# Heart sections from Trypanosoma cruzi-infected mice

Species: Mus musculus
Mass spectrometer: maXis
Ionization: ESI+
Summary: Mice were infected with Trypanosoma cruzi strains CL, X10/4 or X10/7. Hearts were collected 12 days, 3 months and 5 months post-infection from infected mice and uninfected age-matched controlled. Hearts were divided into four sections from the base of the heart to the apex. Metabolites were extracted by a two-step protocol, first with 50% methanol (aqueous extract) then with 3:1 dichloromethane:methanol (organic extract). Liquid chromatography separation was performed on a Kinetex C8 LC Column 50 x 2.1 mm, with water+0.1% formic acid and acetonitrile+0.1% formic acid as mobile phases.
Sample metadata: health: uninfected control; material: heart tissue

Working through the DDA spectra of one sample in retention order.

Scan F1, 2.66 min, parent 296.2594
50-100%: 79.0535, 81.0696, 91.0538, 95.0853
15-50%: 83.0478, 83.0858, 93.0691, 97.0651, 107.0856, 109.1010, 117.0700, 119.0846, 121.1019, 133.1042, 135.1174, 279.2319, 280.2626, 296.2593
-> The ion is C18H34NO2+. (p = 0.99).
Annotated peaks: 79.0535 = C6H7+; 81.0696 = C6H9+; 83.0478 = C5H7O+; 83.0858 = C6H11+; 91.0538 = C7H7+; 93.0691 = C7H9+; 95.0853 = C7H11+; 97.0651 = C6H9O+; 107.0856 = C8H11+; 109.1010 = C8H13+; 117.0700 = C9H9+; 119.0846 = C9H11+; 121.1019 = C9H13+; 135.1174 = C10H15+; 279.2319 = C18H31O2+ loss of NH3; 296.2593 = precursor

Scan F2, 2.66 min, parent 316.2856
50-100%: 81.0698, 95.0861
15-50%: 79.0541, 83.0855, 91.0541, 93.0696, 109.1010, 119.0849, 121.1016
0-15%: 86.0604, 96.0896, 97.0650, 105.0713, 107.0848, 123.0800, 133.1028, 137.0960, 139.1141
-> The ion is C18H38NO3+. (p = 0.99).
Annotated peaks: 79.0541 = C6H7+; 81.0698 = C6H9+; 83.0855 = C6H11+; 86.0604 = C4H8NO+; 91.0541 = C7H7+; 93.0696 = C7H9+; 95.0861 = C7H11+; 97.0650 = C6H9O+; 105.0713 = C8H9+; 107.0848 = C8H11+; 109.1010 = C8H13+; 119.0849 = C9H11+; 121.1016 = C9H13+; 123.0800 = C8H11O+; 133.1028 = C10H13+; 137.0960 = C9H13O+

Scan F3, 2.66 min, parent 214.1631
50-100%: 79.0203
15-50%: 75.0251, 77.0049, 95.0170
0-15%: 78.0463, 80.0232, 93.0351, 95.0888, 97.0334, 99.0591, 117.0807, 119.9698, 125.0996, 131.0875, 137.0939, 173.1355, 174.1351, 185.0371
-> No confident match or formula.

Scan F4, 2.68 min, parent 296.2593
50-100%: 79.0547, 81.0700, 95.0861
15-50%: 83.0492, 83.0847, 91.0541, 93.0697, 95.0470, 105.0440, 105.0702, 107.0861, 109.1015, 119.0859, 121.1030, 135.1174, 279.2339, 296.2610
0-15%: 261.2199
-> The ion is C18H34NO2+. (p = 0.99).
Annotated peaks: 79.0547 = C6H7+; 81.0700 = C6H9+; 83.0492 = C5H7O+; 83.0847 = C6H11+; 91.0541 = C7H7+; 93.0697 = C7H9+; 95.0861 = C7H11+; 105.0702 = C8H9+; 107.0861 = C8H11+; 109.1015 = C8H13+; 119.0859 = C9H11+; 121.1030 = C9H13+; 135.1174 = C10H15+; 261.2199 = C18H29O+ loss of H2O + NH3; 279.2339 = C18H31O2+ loss of NH3; 296.2610 = precursor

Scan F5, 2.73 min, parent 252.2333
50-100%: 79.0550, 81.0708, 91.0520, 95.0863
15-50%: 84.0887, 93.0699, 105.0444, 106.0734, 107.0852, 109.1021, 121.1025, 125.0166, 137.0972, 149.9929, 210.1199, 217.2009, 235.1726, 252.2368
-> The ion is C16H30NO+. (p = 0.91).
Annotated peaks: 79.0550 = C6H7+; 81.0708 = C6H9+; 93.0699 = C7H9+; 95.0863 = C7H11+; 107.0852 = C8H11+; 109.1021 = C8H13+; 121.1025 = C9H13+; 137.0972 = C9H13O+

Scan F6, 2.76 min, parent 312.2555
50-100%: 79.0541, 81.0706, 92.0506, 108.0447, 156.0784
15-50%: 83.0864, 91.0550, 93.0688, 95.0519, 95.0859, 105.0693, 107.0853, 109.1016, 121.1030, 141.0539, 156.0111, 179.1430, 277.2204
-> The ion is C18H34NO3+. (p = 0.97).
Annotated peaks: 79.0541 = C6H7+; 81.0706 = C6H9+; 83.0864 = C6H11+; 91.0550 = C7H7+; 93.0688 = C7H9+; 95.0859 = C7H11+; 105.0693 = C8H9+; 107.0853 = C8H11+; 109.1016 = C8H13+; 121.1030 = C9H13+; 141.0539 = C7H9O3+; 179.1430 = C12H19O+

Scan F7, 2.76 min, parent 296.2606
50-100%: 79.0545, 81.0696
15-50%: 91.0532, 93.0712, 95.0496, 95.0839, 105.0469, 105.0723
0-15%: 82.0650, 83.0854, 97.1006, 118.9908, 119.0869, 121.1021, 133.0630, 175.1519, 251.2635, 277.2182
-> The ion is C18H34NO2+. (p = 0.96).
Annotated peaks: 79.0545 = C6H7+; 81.0696 = C6H9+; 82.0650 = C5H8N+; 83.0854 = C6H11+; 91.0532 = C7H7+; 93.0712 = C7H9+; 95.0496 = C6H7O+; 95.0839 = C7H11+; 97.1006 = C7H13+; 119.0869 = C9H11+; 121.1021 = C9H13+

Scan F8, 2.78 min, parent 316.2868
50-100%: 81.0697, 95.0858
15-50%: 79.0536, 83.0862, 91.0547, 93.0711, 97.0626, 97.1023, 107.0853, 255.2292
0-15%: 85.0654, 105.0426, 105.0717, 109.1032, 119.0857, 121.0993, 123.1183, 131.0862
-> The ion is C18H38NO3+. (p = 0.99).
Annotated peaks: 79.0536 = C6H7+; 81.0697 = C6H9+; 83.0862 = C6H11+; 85.0654 = C5H9O+; 91.0547 = C7H7+; 93.0711 = C7H9+; 95.0858 = C7H11+; 97.1023 = C7H13+; 105.0717 = C8H9+; 107.0853 = C8H11+; 119.0857 = C9H11+; 123.1183 = C9H15+; 131.0862 = C10H11+; 255.2292 = C16H31O2+ loss of C2H7NO

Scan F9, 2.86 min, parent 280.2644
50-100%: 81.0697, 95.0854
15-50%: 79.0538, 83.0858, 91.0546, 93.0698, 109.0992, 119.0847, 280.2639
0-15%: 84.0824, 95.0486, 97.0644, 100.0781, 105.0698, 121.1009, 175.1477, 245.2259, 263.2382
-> The ion is C18H34NO+. (p = 0.99).
Annotated peaks: 79.0538 = C6H7+; 81.0697 = C6H9+; 83.0858 = C6H11+; 84.0824 = C5H10N+; 91.0546 = C7H7+; 93.0698 = C7H9+; 95.0486 = C6H7O+; 95.0854 = C7H11+; 97.0644 = C6H9O+; 105.0698 = C8H9+; 119.0847 = C9H11+; 121.1009 = C9H13+; 245.2259 = C18H29+ loss of H2O + NH3; 263.2382 = C18H31O+ loss of NH3; 280.2639 = precursor

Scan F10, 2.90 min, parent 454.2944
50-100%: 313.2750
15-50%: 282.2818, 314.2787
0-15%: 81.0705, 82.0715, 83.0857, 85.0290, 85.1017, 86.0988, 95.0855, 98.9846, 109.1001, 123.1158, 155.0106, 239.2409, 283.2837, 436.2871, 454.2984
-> Level 3: LPE 16:0 | C21H44NO7P | [M+H]+.
Annotated peaks: 81.0705 = C6H9+; 83.0857 = C6H11+; 85.0290 = C4H5O2+; 85.1017 = C6H13+; 95.0855 = C7H11+; 98.9846 = H4O4P+; 155.0106 = C3H8O5P+; 282.2818 = C18H36NO+; 313.2750 = C19H37O3+; 436.2871 = C21H43NO6P+ loss of H2O; 454.2984 = precursor

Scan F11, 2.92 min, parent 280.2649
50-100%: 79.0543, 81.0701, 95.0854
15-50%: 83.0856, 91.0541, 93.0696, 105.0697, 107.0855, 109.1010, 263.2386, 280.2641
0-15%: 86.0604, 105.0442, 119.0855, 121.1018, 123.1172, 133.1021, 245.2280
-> The ion is C18H34NO+. (p = 0.99).
Annotated peaks: 79.0543 = C6H7+; 81.0701 = C6H9+; 83.0856 = C6H11+; 86.0604 = C4H8NO+; 91.0541 = C7H7+; 93.0696 = C7H9+; 95.0854 = C7H11+; 105.0697 = C8H9+; 107.0855 = C8H11+; 109.1010 = C8H13+; 119.0855 = C9H11+; 121.1018 = C9H13+; 123.1172 = C9H15+; 133.1021 = C10H13+; 245.2280 = C18H29+ loss of H2O + NH3; 263.2386 = C18H31O+ loss of NH3; 280.2641 = precursor

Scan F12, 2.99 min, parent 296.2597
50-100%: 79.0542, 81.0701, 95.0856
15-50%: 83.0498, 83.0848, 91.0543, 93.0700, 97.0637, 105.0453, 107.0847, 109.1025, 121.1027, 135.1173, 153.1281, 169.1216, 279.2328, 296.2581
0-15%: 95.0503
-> The ion is C18H34NO2+. (p = 0.99).
Annotated peaks: 79.0542 = C6H7+; 81.0701 = C6H9+; 83.0498 = C5H7O+; 83.0848 = C6H11+; 91.0543 = C7H7+; 93.0700 = C7H9+; 95.0503 = C6H7O+; 95.0856 = C7H11+; 97.0637 = C6H9O+; 107.0847 = C8H11+; 109.1025 = C8H13+; 121.1027 = C9H13+; 135.1173 = C10H15+; 153.1281 = C10H17O+; 169.1216 = C10H17O2+; 279.2328 = C18H31O2+ loss of NH3; 296.2581 = precursor

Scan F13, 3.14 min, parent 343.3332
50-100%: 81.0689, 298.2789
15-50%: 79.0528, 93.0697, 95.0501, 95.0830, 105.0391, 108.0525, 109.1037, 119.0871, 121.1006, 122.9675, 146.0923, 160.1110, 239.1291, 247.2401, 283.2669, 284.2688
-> Unknown.

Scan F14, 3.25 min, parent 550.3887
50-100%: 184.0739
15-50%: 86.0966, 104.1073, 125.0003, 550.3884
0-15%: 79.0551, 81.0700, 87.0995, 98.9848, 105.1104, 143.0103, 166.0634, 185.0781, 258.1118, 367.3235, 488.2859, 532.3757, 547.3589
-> Lipid: LPC 20:1 (C28H56NO7P, [M+H]+).
Annotated peaks: 86.0966 = C5H12N+; 104.1073 = C5H14NO+; 550.3884 = precursor

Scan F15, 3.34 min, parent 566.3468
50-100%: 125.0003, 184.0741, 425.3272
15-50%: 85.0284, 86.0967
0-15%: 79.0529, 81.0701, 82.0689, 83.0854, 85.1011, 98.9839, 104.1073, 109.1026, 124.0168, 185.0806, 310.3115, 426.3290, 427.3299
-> The ion is C27H53NO9P+. Class: Glycerophospholipids. (p = 0.95).
Annotated peaks: 79.0529 = C6H7+; 81.0701 = C6H9+; 83.0854 = C6H11+; 85.0284 = C4H5O2+; 85.1011 = C6H13+; 86.0967 = C5H12N+; 98.9839 = H4O4P+; 104.1073 = C5H14NO+; 109.1026 = C8H13+; 310.3115 = C20H40NO+; 425.3272 = C25H45O5+

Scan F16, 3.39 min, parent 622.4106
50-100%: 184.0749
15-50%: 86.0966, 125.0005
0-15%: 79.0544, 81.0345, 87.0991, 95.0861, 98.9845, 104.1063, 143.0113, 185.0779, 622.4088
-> Likely formula C31H61NO9P ([M]+, ion C31H61NO9P+). Class: Glycerophospholipids. (p = 0.96).
Annotated peaks: 86.0966 = C5H12N+; 622.4088 = precursor

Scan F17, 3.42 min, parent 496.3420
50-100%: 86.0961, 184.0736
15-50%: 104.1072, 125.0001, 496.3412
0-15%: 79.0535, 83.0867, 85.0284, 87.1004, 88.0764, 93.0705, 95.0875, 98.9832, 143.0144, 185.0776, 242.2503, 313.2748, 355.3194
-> The ion is C24H51NO7P+. Class: Glycerophospholipids. (p = 1.00).
Annotated peaks: 85.0284 = C4H5O2+; 86.0961 = C5H12N+; 98.9832 = H4O4P+; 104.1072 = C5H14NO+; 313.2748 = C19H37O3+; 355.3194 = C22H43O3+; 496.3412 = precursor

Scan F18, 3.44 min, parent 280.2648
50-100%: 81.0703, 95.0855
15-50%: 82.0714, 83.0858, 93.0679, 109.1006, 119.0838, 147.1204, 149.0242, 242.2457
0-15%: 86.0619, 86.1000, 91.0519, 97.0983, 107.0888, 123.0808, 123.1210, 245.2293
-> The ion is C18H34NO+. (p = 1.00).
Annotated peaks: 81.0703 = C6H9+; 83.0858 = C6H11+; 86.0619 = C4H8NO+; 95.0855 = C7H11+; 109.1006 = C8H13+; 119.0838 = C9H11+; 123.0808 = C8H11O+; 242.2457 = C15H32NO+ loss of C3H2

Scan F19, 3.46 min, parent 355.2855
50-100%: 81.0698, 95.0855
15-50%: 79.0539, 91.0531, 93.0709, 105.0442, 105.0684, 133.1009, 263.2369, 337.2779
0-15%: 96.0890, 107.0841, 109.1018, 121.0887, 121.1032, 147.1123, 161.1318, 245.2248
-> [M+H]+ of MG 18:2, C21H38O4. (p = 0.93).
Annotated peaks: 79.0539 = C6H7+; 81.0698 = C6H9+; 91.0531 = C7H7+; 93.0709 = C7H9+; 95.0855 = C7H11+; 105.0684 = C8H9+; 107.0841 = C8H11+; 109.1018 = C8H13+; 133.1009 = C10H13+; 161.1318 = C12H17+; 245.2248 = C18H29+; 263.2369 = C18H31O+ loss of C3H8O3

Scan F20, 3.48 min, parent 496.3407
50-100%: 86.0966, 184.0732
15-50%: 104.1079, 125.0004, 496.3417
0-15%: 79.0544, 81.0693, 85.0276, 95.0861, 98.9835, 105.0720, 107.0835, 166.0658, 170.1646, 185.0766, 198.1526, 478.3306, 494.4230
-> lysophosphatidylcholine; LPC 16:0; C24H50NO7P; [M+H]+.
Annotated peaks: 81.0693 = C6H9+; 85.0276 = C4H5O2+; 86.0966 = C5H12N+; 98.9835 = H4O4P+; 104.1079 = C5H14NO+; 478.3306 = C24H49NO6P+ loss of H2O; 496.3417 = precursor

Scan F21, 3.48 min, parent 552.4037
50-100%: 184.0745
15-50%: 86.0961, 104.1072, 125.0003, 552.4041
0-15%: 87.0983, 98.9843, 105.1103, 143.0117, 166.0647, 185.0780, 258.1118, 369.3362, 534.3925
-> Level 3: LPC 20:0 | C28H58NO7P | [M+H]+.
Annotated peaks: 86.0961 = C5H12N+; 104.1072 = C5H14NO+; 552.4041 = precursor

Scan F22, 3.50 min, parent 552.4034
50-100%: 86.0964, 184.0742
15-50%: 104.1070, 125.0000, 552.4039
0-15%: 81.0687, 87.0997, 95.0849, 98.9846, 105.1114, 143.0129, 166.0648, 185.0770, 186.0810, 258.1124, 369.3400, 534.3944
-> LPC 20:0, C28H58NO7P, [M+H]+; lysophosphatidylcholine by its class-specific fragments.
Annotated peaks: 86.0964 = C5H12N+; 98.9846 = H4O4P+; 104.1070 = C5H14NO+; 552.4039 = precursor

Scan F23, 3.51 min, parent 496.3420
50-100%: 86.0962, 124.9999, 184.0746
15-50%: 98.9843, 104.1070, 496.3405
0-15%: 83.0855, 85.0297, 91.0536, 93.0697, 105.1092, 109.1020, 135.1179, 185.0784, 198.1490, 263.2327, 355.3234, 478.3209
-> LPC 16:0, C24H50NO7P, [M+H]+; lysophosphatidylcholine by its class-specific fragments.
Annotated peaks: 85.0297 = C4H5O2+; 86.0962 = C5H12N+; 91.0536 = C7H7+; 98.9843 = H4O4P+; 104.1070 = C5H14NO+; 109.1020 = C8H13+; 135.1179 = C10H15+; 496.3405 = precursor

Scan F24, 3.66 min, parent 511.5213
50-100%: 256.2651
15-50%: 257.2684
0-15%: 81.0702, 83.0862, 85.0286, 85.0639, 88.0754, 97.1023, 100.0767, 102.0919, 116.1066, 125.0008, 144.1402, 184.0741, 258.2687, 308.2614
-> The ion is C32H67N2O2+. Class: Fatty Acyls. (p = 1.00).
Annotated peaks: 88.0754 = C4H10NO+; 102.0919 = C5H12NO+; 256.2651 = C16H34NO+

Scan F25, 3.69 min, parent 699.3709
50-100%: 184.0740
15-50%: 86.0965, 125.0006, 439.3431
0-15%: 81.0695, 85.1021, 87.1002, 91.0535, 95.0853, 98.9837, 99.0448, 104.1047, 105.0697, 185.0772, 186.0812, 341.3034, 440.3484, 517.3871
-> Unassigned.

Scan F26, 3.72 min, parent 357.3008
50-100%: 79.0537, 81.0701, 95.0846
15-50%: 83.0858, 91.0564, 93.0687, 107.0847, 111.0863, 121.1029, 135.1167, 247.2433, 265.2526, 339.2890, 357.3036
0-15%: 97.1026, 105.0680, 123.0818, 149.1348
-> Level 3: C21H40O4 | [M+H]+ | MG 18:1 or isomer. Double-bond position and branching are not determined. (monoacylglycerol).
Annotated peaks: 79.0537 = C6H7+; 81.0701 = C6H9+; 83.0858 = C6H11+; 93.0687 = C7H9+; 95.0846 = C7H11+; 97.1026 = C7H13+; 107.0847 = C8H11+; 121.1029 = C9H13+; 135.1167 = C10H15+; 247.2433 = C18H31+; 265.2526 = C18H33O+ loss of C3H8O3; 339.2890 = C21H39O3+ loss of H2O; 357.3036 = precursor

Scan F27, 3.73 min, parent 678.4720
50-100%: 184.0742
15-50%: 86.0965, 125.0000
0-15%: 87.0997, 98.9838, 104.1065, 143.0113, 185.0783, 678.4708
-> The ion is C35H69NO9P+. Class: Glycerophospholipids. (p = 0.98).
Annotated peaks: 86.0965 = C5H12N+; 678.4708 = precursor

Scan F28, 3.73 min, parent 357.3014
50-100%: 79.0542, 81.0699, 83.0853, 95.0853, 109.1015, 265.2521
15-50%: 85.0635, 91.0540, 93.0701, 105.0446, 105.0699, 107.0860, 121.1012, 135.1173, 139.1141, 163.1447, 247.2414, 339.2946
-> C21H40O4, [M+H]+: MG 18:1 or an isomer (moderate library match). The chain is known only by its carbons and double bonds. Class: monoacylglycerol.
Annotated peaks: 79.0542 = C6H7+; 81.0699 = C6H9+; 83.0853 = C6H11+; 85.0635 = C5H9O+; 93.0701 = C7H9+; 95.0853 = C7H11+; 107.0860 = C8H11+; 109.1015 = C8H13+; 121.1012 = C9H13+; 135.1173 = C10H15+; 247.2414 = C18H31+; 265.2521 = C18H33O+ loss of C3H8O3

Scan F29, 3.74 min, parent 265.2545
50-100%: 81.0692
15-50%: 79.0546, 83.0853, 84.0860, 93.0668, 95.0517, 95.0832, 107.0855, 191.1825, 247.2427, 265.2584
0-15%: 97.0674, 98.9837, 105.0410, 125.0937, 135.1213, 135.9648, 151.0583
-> The ion is C18H33O+. Possibly formed in the source. (p = 0.96).
Annotated peaks: 79.0546 = C6H7+; 81.0692 = C6H9+; 83.0853 = C6H11+; 107.0855 = C8H11+; 247.2427 = C18H31+ loss of H2O
